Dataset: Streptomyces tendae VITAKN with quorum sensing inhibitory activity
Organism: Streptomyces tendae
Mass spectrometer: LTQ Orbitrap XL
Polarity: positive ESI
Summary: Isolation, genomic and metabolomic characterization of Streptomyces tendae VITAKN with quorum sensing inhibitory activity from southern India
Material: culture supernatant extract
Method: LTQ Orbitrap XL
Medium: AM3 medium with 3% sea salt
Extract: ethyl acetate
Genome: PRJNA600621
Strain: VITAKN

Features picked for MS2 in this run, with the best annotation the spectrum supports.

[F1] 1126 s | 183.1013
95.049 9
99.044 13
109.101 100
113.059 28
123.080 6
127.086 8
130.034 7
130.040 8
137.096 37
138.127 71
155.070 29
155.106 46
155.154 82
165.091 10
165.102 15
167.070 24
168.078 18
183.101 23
Composition C10H15O3+; not identified further.
Structure candidates for C10H14O3 [M+H]+, most likely first: Camphoric anhydride, CC12CCC(C(=O)OC1=O)C2(C)C: 8%; 3a,7a-dimethyl-4,5,6,7-tetrahydro-2-benzofuran-1,3-dione, CC12CCCCC1(C)C(=O)OC2=O: 3%; none of these: 89%
Peaks: 95.049 C6H7O+ (loss of C4H8O2); 99.044 C5H7O2+ (loss of C5H8O); 109.101 C8H13+ (loss of C2H2O3); 113.059 C6H9O2+ (loss of C4H6O); 123.080 C8H11O+ (loss of C2H4O2); 137.096 C9H13O+ (loss of CH2O2); 155.070 C8H11O3+ (loss of C2H4); 155.106 C9H15O2+ (loss of CO); 165.091 C10H13O2+ (loss of H2O); 167.070 C9H11O3+ (loss of CH4); 168.078 C9H12O3+•; 183.101 C10H15O3+ (precursor)

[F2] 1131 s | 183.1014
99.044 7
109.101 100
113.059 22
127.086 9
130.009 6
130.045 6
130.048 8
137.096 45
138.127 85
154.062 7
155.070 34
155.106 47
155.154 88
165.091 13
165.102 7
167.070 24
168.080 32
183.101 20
Composition C10H15O3+; not identified further.
Structure candidates for C10H14O3 [M+H]+, most likely first: Camphoric anhydride, CC12CCC(C(=O)OC1=O)C2(C)C: 8%; 3a,7a-dimethyl-4,5,6,7-tetrahydro-2-benzofuran-1,3-dione, CC12CCCCC1(C)C(=O)OC2=O: 3%; none of these: 89%
Peaks: 99.044 C5H7O2+ (loss of C5H8O); 109.101 C8H13+ (loss of C2H2O3); 113.059 C6H9O2+ (loss of C4H6O); 137.096 C9H13O+ (loss of CH2O2); 155.070 C8H11O3+ (loss of C2H4); 155.106 C9H15O2+ (loss of CO); 165.091 C10H13O2+ (loss of H2O); 167.070 C9H11O3+ (loss of CH4); 183.101 C10H15O3+ (precursor)

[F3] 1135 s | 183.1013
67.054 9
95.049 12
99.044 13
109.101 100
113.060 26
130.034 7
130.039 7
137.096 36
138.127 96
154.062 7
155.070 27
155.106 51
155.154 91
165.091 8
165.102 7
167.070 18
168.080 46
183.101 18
Composition C10H15O3+; not identified further.
Structure candidates for C10H14O3 [M+H]+, most likely first: Camphoric anhydride, CC12CCC(C(=O)OC1=O)C2(C)C: 8%; 3a,7a-dimethyl-4,5,6,7-tetrahydro-2-benzofuran-1,3-dione, CC12CCCCC1(C)C(=O)OC2=O: 3%; none of these: 89%
Peaks: 67.054 C5H7+; 95.049 C6H7O+ (loss of C4H8O2); 99.044 C5H7O2+ (loss of C5H8O); 109.101 C8H13+ (loss of C2H2O3); 113.060 C6H9O2+ (loss of C4H6O); 137.096 C9H13O+ (loss of CH2O2); 155.070 C8H11O3+ (loss of C2H4); 155.106 C9H15O2+ (loss of CO); 165.091 C10H13O2+ (loss of H2O); 167.070 C9H11O3+ (loss of CH4); 183.101 C10H15O3+ (precursor)

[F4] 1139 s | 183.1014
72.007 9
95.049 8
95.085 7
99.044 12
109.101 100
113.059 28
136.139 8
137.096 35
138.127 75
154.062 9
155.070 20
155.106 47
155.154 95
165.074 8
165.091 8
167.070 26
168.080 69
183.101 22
Composition C10H15O3+; not identified further.
Structure candidates for C10H14O3 [M+H]+, most likely first: Camphoric anhydride, CC12CCC(C(=O)OC1=O)C2(C)C: 8%; 3a,7a-dimethyl-4,5,6,7-tetrahydro-2-benzofuran-1,3-dione, CC12CCCCC1(C)C(=O)OC2=O: 3%; none of these: 89%
Peaks: 95.049 C6H7O+ (loss of C4H8O2); 95.085 C7H11+ (loss of C3H4O3); 99.044 C5H7O2+ (loss of C5H8O); 109.101 C8H13+ (loss of C2H2O3); 113.059 C6H9O2+ (loss of C4H6O); 137.096 C9H13O+ (loss of CH2O2); 155.070 C8H11O3+ (loss of C2H4); 155.106 C9H15O2+ (loss of CO); 165.091 C10H13O2+ (loss of H2O); 167.070 C9H11O3+ (loss of CH4); 183.101 C10H15O3+ (precursor)

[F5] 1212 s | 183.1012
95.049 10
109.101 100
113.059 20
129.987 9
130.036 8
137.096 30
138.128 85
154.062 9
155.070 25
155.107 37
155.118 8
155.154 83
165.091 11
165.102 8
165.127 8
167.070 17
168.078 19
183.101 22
Composition C10H15O3+; not identified further.
Structure candidates for C10H14O3 [M+H]+, most likely first: Camphoric anhydride, CC12CCC(C(=O)OC1=O)C2(C)C: 8%; 3a,7a-dimethyl-4,5,6,7-tetrahydro-2-benzofuran-1,3-dione, CC12CCCCC1(C)C(=O)OC2=O: 3%; none of these: 89%
Peaks: 95.049 C6H7O+ (loss of C4H8O2); 109.101 C8H13+ (loss of C2H2O3); 113.059 C6H9O2+ (loss of C4H6O); 137.096 C9H13O+ (loss of CH2O2); 155.070 C8H11O3+ (loss of C2H4); 155.107 C9H15O2+ (loss of CO); 165.091 C10H13O2+ (loss of H2O); 167.070 C9H11O3+ (loss of CH4); 168.078 C9H12O3+•; 183.101 C10H15O3+ (precursor)

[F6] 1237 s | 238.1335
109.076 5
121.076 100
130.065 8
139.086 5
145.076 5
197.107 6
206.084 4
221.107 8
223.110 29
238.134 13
Likely formula C15H15N3 ([M+H]+, ion C15H16N3+). Likely class: Indoles and derivatives.
Structure candidates for C15H15N3 [M+H]+, most likely first: Cc1cnc(Cc2c[nH]c3ccccc23)c(C)n1 (in silico): 8%; Cc1cnc(C)c(Cc2c[nH]c3ccccc23)n1 (in silico): 7%; none of these: 85%
Peaks: 109.076 C6H9N2+; 121.076 C7H9N2+; 130.065 C9H8N+; 145.076 C9H9N2+ (loss of C6H7N); 197.107 C13H13N2+ (loss of C2H3N); 221.107 C15H13N2+ (loss of NH3); 223.110 C14H13N3+•; 238.134 C15H16N3+ (precursor)

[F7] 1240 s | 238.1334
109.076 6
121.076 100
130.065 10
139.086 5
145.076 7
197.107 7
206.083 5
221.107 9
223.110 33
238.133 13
Likely formula C15H15N3 ([M+H]+, ion C15H16N3+).
Structure candidates for C15H15N3 [M+H]+, most likely first: Cc1cnc(Cc2c[nH]c3ccccc23)c(C)n1 (in silico): 8%; Cc1cnc(C)c(Cc2c[nH]c3ccccc23)n1 (in silico): 7%; none of these: 85%
Peaks: 109.076 C6H9N2+; 121.076 C7H9N2+; 130.065 C9H8N+; 145.076 C9H9N2+ (loss of C6H7N); 197.107 C13H13N2+ (loss of C2H3N); 221.107 C15H13N2+ (loss of NH3); 223.110 C14H13N3+•; 238.133 C15H16N3+ (precursor)

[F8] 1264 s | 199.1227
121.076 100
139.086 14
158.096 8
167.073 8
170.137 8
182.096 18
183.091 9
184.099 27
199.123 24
Likely formula C13H14N2 ([M+H]+, ion C13H15N2+).
Peaks: 121.076 C7H9N2+ (loss of C6H6); 158.096 C11H12N+ (loss of C2H3N); 182.096 C13H12N+ (loss of NH3); 183.091 C12H11N2+ (loss of CH4); 184.099 C12H12N2+•; 199.123 C13H15N2+ (precursor)

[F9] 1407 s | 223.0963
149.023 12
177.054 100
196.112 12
[M+H]+ of C12H14O4: Diethyl phthalate, CCOC(=O)c1ccccc1C(=O)OCC.
Structure candidates for C12H14O4 [M+H]+, most likely first: Diethyl phthalate, CCOC(=O)c1ccccc1C(=O)OCC: 92%; none of these: 8%
Peaks: 149.023 C8H5O3+ (loss of C4H10O); 177.054 C10H9O3+ (loss of C2H6O)

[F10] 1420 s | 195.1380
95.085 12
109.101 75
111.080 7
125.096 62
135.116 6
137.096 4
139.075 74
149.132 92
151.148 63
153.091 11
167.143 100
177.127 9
Composition C12H19O2+; not identified further.
Structure candidates for C12H18O2 [M+H]+, most likely first: 4-ethylidene-1,8,8-trimethyl-2-oxabicyclo[3.2.1]octan-3-one, CC=C1C(=O)OC2(C)CCC1C2(C)C: 15%; none of these: 85%
Peaks: 95.085 C7H11+; 109.101 C8H13+ (loss of C4H6O2); 111.080 C7H11O+ (loss of C5H8O); 125.096 C8H13O+ (loss of C4H6O); 135.116 C10H15+ (loss of C2H4O2); 137.096 C9H13O+ (loss of C3H6O); 139.075 C8H11O2+ (loss of C4H8); 149.132 C11H17+ (loss of CH2O2); 151.148 C11H19+ (loss of CO2); 153.091 C9H13O2+ (loss of C3H6); 167.143 C11H19O+ (loss of CO); 177.127 C12H17O+ (loss of H2O)

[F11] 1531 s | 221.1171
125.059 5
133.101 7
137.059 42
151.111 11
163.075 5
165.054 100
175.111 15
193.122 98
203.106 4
Likely formula C13H16O3 ([M+H]+, ion C13H17O3+).
Structure candidates for C13H16O3 [M+H]+, most likely first: 8-methoxy-2,2-dimethyl-3,4-dihydrochromene-6-carbaldehyde, COc1cc(C=O)cc2c1OC(C)(C)CC2: 20%; 7-methoxy-2,2-dimethyl-3,4-dihydrochromene-6-carbaldehyde, COc1cc2c(cc1C=O)CCC(C)(C)O2: 4%; 2-hydroxy-4-methoxy-5-(2-methylbut-3-en-2-yl)benzaldehyde, C=CC(C)(C)c1cc(C=O)c(O)cc1OC: 3%; none of these: 73%
Peaks: 125.059 C7H9O2+ (loss of C6H8O); 133.101 C10H13+ (loss of C3H4O3); 137.059 C8H9O2+ (loss of C5H8O); 151.111 C10H15O+ (loss of C3H2O2); 163.075 C10H11O2+ (loss of C3H6O); 165.054 C9H9O3+ (loss of C4H8); 175.111 C12H15O+ (loss of CH2O2); 193.122 C12H17O2+ (loss of CO); 203.106 C13H15O2+ (loss of H2O)

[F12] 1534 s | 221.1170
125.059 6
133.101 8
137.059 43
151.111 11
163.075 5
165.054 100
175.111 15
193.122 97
Likely formula C13H16O3 ([M+H]+, ion C13H17O3+).
Structure candidates for C13H16O3 [M+H]+, most likely first: 8-methoxy-2,2-dimethyl-3,4-dihydrochromene-6-carbaldehyde, COc1cc(C=O)cc2c1OC(C)(C)CC2: 20%; 7-methoxy-2,2-dimethyl-3,4-dihydrochromene-6-carbaldehyde, COc1cc2c(cc1C=O)CCC(C)(C)O2: 4%; 2-hydroxy-4-methoxy-5-(2-methylbut-3-en-2-yl)benzaldehyde, C=CC(C)(C)c1cc(C=O)c(O)cc1OC: 3%; none of these: 73%
Peaks: 125.059 C7H9O2+ (loss of C6H8O); 133.101 C10H13+ (loss of C3H4O3); 137.059 C8H9O2+ (loss of C5H8O); 151.111 C10H15O+ (loss of C3H2O2); 163.075 C10H11O2+ (loss of C3H6O); 165.054 C9H9O3+ (loss of C4H8); 175.111 C12H15O+ (loss of CH2O2); 193.122 C12H17O2+ (loss of CO)

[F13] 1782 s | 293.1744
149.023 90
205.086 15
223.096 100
Likely formula C17H24O4 ([M+H]+, ion C17H25O4+).
Peaks: 149.023 C8H5O3+; 205.086 C12H13O3+ (loss of C5H12O); 223.096 C12H15O4+ (loss of C5H10)

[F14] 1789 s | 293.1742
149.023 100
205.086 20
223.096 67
Likely formula C17H24O4 ([M+H]+, ion C17H25O4+).
Peaks: 149.023 C8H5O3+; 205.086 C12H13O3+ (loss of C5H12O); 223.096 C12H15O4+ (loss of C5H10)

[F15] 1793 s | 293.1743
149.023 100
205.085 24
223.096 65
Likely formula C17H24O4 ([M+H]+, ion C17H25O4+). Likely class: Benzene and substituted derivatives.
Peaks: 149.023 C8H5O3+; 205.085 C12H13O3+ (loss of C5H12O); 223.096 C12H15O4+ (loss of C5H10)

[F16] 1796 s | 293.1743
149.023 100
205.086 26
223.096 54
Likely formula C17H24O4 ([M+H]+, ion C17H25O4+).
Peaks: 149.023 C8H5O3+; 205.086 C12H13O3+ (loss of C5H12O); 223.096 C12H15O4+ (loss of C5H10)

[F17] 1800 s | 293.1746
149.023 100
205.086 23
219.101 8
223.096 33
Likely formula C17H24O4 ([M+H]+, ion C17H25O4+).
Peaks: 149.023 C8H5O3+; 205.086 C12H13O3+ (loss of C5H12O); 219.101 C13H15O3+ (loss of C4H10O); 223.096 C12H15O4+ (loss of C5H10)

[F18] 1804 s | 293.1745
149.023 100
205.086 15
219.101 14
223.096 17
Likely formula C17H24O4 ([M+H]+, ion C17H25O4+).
Peaks: 149.023 C8H5O3+; 205.086 C12H13O3+ (loss of C5H12O); 219.101 C13H15O3+ (loss of C4H10O); 223.096 C12H15O4+ (loss of C5H10)

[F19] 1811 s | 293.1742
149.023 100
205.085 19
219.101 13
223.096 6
Likely formula C17H24O4 ([M+H]+, ion C17H25O4+). Likely class: Benzene and substituted derivatives.
Peaks: 149.023 C8H5O3+; 205.085 C12H13O3+ (loss of C5H12O); 219.101 C13H15O3+ (loss of C4H10O); 223.096 C12H15O4+ (loss of C5H10)

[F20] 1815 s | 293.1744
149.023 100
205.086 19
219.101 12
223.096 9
Likely formula C17H24O4 ([M+H]+, ion C17H25O4+).
Peaks: 149.023 C8H5O3+; 205.086 C12H13O3+ (loss of C5H12O); 219.101 C13H15O3+ (loss of C4H10O); 223.096 C12H15O4+ (loss of C5H10)

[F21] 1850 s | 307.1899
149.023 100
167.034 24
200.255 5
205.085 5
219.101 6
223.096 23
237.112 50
Likely formula C18H26O4 ([M+H]+, ion C18H27O4+). Likely class: Benzene and substituted derivatives.
Peaks: 149.023 C8H5O3+; 167.034 C8H7O4+; 205.085 C12H13O3+; 219.101 C13H15O3+ (loss of C5H12O); 223.096 C12H15O4+ (loss of C6H12); 237.112 C13H17O4+ (loss of C5H10)

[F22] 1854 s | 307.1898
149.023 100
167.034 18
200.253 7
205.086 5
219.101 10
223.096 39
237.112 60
Likely formula C18H26O4 ([M+H]+, ion C18H27O4+).
Peaks: 149.023 C8H5O3+; 167.034 C8H7O4+; 205.086 C12H13O3+; 219.101 C13H15O3+ (loss of C5H12O); 223.096 C12H15O4+ (loss of C6H12); 237.112 C13H17O4+ (loss of C5H10)

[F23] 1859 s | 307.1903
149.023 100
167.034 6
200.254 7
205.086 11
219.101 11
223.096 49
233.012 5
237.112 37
Likely formula C18H26O4 ([M+H]+, ion C18H27O4+). Likely class: Benzene and substituted derivatives.
Peaks: 149.023 C8H5O3+; 167.034 C8H7O4+; 205.086 C12H13O3+; 219.101 C13H15O3+ (loss of C5H12O); 223.096 C12H15O4+ (loss of C6H12); 237.112 C13H17O4+ (loss of C5H10)

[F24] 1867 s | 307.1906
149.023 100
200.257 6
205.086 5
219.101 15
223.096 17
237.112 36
Likely formula C18H26O4 ([M+H]+, ion C18H27O4+). Likely class: Benzene and substituted derivatives.
Peaks: 149.023 C8H5O3+; 205.086 C12H13O3+; 219.101 C13H15O3+ (loss of C5H12O); 223.096 C12H15O4+ (loss of C6H12); 237.112 C13H17O4+ (loss of C5H10)

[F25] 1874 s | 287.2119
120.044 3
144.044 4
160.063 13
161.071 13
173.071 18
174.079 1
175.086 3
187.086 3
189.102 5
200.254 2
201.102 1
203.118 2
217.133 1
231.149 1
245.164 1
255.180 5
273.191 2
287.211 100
Likely formula C18H26N2O ([M+H]+, ion C18H27N2O+).
Peaks: 120.044 C7H6NO+; 144.044 C9H6NO+; 160.063 C9H8N2O+•; 161.071 C9H9N2O+; 173.071 C10H9N2O+; 175.086 C10H11N2O+; 187.086 C11H11N2O+; 189.102 C11H13N2O+ (loss of C7H14); 201.102 C12H13N2O+ (loss of C6H14); 203.118 C12H15N2O+ (loss of C6H12); 217.133 C13H17N2O+ (loss of C5H10); 231.149 C14H19N2O+ (loss of C4H8); 245.164 C15H21N2O+ (loss of C3H6); 287.211 C18H27N2O+ (precursor)

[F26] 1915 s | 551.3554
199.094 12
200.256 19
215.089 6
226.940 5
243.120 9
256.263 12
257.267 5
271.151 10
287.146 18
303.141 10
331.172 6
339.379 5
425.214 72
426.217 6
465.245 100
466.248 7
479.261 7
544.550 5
Likely formula C29H52O8 ([M+Na]+, ion C29H52NaO8+). Likely class: Benzene and substituted derivatives.
Structure candidates for C29H52O8 [M+Na]+, most likely first: CCCCCCC(C)(C)c1ccc(OCCOCCOCCOCCOCCOCCOCCO)cc1: 30%; CCC(C)(C)CC(C)(C)c1ccc(OCCOCCOCCOCCOCCOCCOCCO)cc1 (in silico): 6%; none of these: 64%
Peaks: 199.094 C8H16NaO4+; 215.089 C8H16NaO5+; 243.120 C10H20NaO5+; 271.151 C12H24NaO5+; 287.146 C12H24NaO6+; 303.141 C12H24NaO7+; 331.172 C14H28NaO7+; 425.214 C20H34NaO8+; 465.245 C23H38NaO8+ (loss of C6H14); 479.261 C24H40NaO8+ (loss of C5H12)

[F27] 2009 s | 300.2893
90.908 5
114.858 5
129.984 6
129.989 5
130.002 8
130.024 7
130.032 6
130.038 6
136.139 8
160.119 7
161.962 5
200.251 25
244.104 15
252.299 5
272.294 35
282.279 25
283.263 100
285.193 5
Composition C18H38NO2+; not identified further.
Structure candidates for C18H37NO2 [M+H]+, most likely first: Palmitoylethanolamide, CCCCCCCCCCCCCCCC(=O)NCCO: 21%; 2-aminoethyl hexadecanoate, CCCCCCCCCCCCCCCC(=O)OCCN: 5%; none of these: 74%
Peaks: 272.294 C17H38NO+ (loss of CO); 282.279 C18H36NO+ (loss of H2O); 283.263 C18H35O2+ (loss of NH3)

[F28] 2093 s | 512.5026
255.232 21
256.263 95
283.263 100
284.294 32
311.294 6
Composition C32H66NO3+; not identified further.
Peaks: 255.232 C16H31O2+; 256.263 C16H34NO+; 283.263 C18H35O2+; 284.294 C18H38NO+; 311.294 C20H39O2+

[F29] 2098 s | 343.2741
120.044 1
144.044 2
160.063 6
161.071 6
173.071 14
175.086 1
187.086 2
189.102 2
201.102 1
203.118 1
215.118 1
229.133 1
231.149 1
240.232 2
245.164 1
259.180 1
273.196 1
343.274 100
Likely formula C22H34N2O ([M+H]+, ion C22H35N2O+).
Peaks: 120.044 C7H6NO+; 144.044 C9H6NO+; 160.063 C9H8N2O+•; 161.071 C9H9N2O+; 173.071 C10H9N2O+; 175.086 C10H11N2O+; 187.086 C11H11N2O+; 189.102 C11H13N2O+; 201.102 C12H13N2O+; 203.118 C12H15N2O+; 215.118 C13H15N2O+; 229.133 C14H17N2O+; 231.149 C14H19N2O+; 240.232 C15H30NO+; 245.164 C15H21N2O+ (loss of C7H14); 259.180 C16H23N2O+ (loss of C6H12); 273.196 C17H25N2O+ (loss of C5H10); 343.274 C22H35N2O+ (precursor)
